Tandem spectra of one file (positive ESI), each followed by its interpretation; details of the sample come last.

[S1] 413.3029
[397.307, 94], [395.292, 100] C27H39O2+ (loss of H2O),
[282.233, 26], [255.210, 47] C19H27+,
[254.202, 29], [241.195, 27] C18H25+,
[239.180, 25] C18H23+, [227.181, 49] C17H23+,
[213.164, 67] C16H21+, [199.149, 45] C15H19+,
[187.149, 27] C14H19+, [173.134, 36] C13H17+,
[171.119, 30], [159.119, 57],
[147.118, 40] C11H15+, [145.103, 51],
[133.103, 24] C10H13+, [119.088, 24]
ID: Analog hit: a known compound | COC(=O)C(C)=CCCC(C)C1CCC2C3C(O)CC4CC(O)CCC4(C)C3CC(O)C12C | [M+H-2H2O]+ | delta -14.0157 | -CH2. That gives C27H41O3+. The link is tentative. Observed at 343 s.

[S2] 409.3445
[409.345, 100] C29H45O+ precursor, [301.253, 17] C21H33O+,
[255.209, 25] C19H27+, [254.205, 18],
[253.193, 24] C19H25+, [227.178, 27] C17H23+,
[215.181, 23] C16H23+, [213.164, 27] C16H21+,
[199.150, 45] C15H19+, [173.135, 28],
[171.118, 20] C13H15+, [159.119, 38],
[147.118, 39] C11H15+, [145.102, 47] C11H13+,
[133.104, 21], [121.102, 18] C9H13+,
[119.088, 19], [105.072, 16]
ID: Ion formula C29H45O+; adduct and structure open. Another ion of the same compound would help confirm this. Estimated probability 0.97. Observed at 394 s.

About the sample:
Source given for the study: animalia
Acquired on: maXis
Preparation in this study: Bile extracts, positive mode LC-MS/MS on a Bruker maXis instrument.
Method: positive mode LC-MS/MS, maXis
Material: bile
Title: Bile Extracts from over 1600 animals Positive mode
Keywords: Bile Acids, Animals, Bile Salts
